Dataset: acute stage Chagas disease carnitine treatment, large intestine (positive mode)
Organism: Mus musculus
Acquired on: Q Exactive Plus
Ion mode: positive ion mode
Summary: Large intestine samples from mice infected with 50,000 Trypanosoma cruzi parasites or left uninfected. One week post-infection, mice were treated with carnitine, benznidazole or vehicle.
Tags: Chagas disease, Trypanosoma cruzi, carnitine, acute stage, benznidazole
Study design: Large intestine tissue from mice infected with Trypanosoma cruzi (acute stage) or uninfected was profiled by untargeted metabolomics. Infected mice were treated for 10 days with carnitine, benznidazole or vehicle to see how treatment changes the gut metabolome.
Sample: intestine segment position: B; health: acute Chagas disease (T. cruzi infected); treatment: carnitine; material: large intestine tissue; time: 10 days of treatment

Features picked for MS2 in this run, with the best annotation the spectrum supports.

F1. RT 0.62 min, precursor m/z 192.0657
- MAJOR [>25%]: 94.0654 [C6H8N+] 146.0598 [C9H8NO+] 174.0547 [C10H8NO2+]
- MINOR [<25%]: 99.0079 [C4H3O3+] 104.0496 [C7H6N+] 118.0651 [C8H8N+] 132.0442 [C8H6NO+] 147.0632 150.0547 [C8H8NO2+] 192.0651 [C10H10NO3+ precursor]
Annotation: C10H10NO3+; most likely C10H9NO3 as [M+H]+. No structure assigned.

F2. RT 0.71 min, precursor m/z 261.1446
- MAJOR [>25%]: 70.0657 [C4H8N+] 84.0448 [C4H6NO+] 84.0812 [C5H10N+] 85.0288 [C4H5O2+] 86.0968 [C5H12N+] 132.1018 [C6H14NO2+] 197.1283 [C10H17N2O2+] 243.1335 [C11H19N2O4+]
- MINOR [<25%]: 129.1021 [C6H13N2O+] 214.1435
Annotation: C11H21N2O5+; most likely C11H20N2O5 as [M+H]+. No structure assigned. Likely class: Carboxylic acids and derivatives.

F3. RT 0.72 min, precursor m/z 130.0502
- MAJOR [>25%]: 84.0448 [C4H6NO+] 86.0968 90.0553
- MINOR [<25%]: 69.0704 82.0656 84.0812 85.0481 103.0544 112.1122 130.0498 [C5H8NO3+ precursor]
Annotation: Ion formula C5H8NO3+; adduct and structure open. Likely class: Carboxylic acids and derivatives.
Possible structures (probability): Pyroglutamic acid, O=C1CCC(C(=O)O)N1 as [M+H]+ 0.30; glutamic acid, NC(CCC(=O)O)C(=O)O as [M+H-H2O]+ 0.04; something else 0.66

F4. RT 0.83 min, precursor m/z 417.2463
- MAJOR [>25%]: 70.0657 [C4H8N+] 84.0812 [C5H10N+] 86.0968 [C5H12N+] 417.2445 [C17H33N6O6+ precursor]
- MINOR [<25%]: 72.0813 [C4H10N+] 84.0448 [C4H6NO+] 110.0714 [C5H8N3+] 116.0708 [C5H10NO2+] 129.1022 [C6H13N2O+] 175.1187 [C6H15N4O2+]
Annotation: C17H33N6O6+; most likely C17H32N6O6 as [M+H]+. No structure assigned. Likely class: Polypeptides.

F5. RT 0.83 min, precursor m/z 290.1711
- MAJOR [>25%]: 70.0656 [C4H8N+] 72.0813 [C4H10N+] 84.0447 [C4H6NO+] 84.0811 [C5H10N+] 86.0967 [C5H12N+] 129.1021 [C6H13N2O+]
- MINOR [<25%]: 60.0450 [C2H6NO+] 74.0606 [C3H8NO+] 120.0807 [C8H10N+] 268.8902
Annotation: C12H24N3O5+; most likely C12H23N3O5 as [M+H]+. No structure assigned.

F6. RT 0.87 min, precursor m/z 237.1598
- MAJOR [>25%]: 70.0656 [C4H8N+] 72.0813 [C4H10N+] 84.0448 [C4H6NO+] 84.0811 [C5H10N+] 95.0858 [C7H11+] 107.0493 [C7H7O+] 120.0808 [C8H10N+] 120.1018 [C5H14NO2+] 220.1328 [C13H18NO2+] 237.1595 [C13H21N2O2+ precursor]
Annotation: Tentative composition C13H21N2O2+.
Possible structures for C13H20N2O2 [M+H]+ (probability): N-(4-aminobutyl)-3-(4-hydroxyphenyl)propanimidic acid, NCCCCNC(=O)CCc1ccc(O)cc1 0.34; something else 0.66

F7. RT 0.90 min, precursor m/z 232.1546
- MAJOR [>25%]: 85.0288 [C4H5O2+] 232.1538 [C11H22NO4+ precursor]
- MINOR [<25%]: 60.0814 [C3H10N+] 86.0321 173.0806 [C8H13O4+]
Annotation: C11H21NO4, seen as [M+H]+: CAR 4:0. (acylcarnitine)

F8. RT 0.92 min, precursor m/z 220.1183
- MAJOR [>25%]: 90.0553 [C3H8NO2+] 136.9310 154.9415 202.1072 [C9H16NO4+] 220.1173 [C9H18NO5+ precursor]
- MINOR [<25%]: 60.0450 86.0968 [C5H12N+] 98.0239 [C4H4NO2+] 124.0758 [C7H10NO+] 184.0968 [C9H14NO3+]
Annotation: C9H17NO5, [M+H]+: pantothenic acid or an isomer (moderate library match). CC(C)(CO)C(O)C(=O)NCCC(=O)O. Compound class: Organic oxygen compounds > Organooxygen compounds.
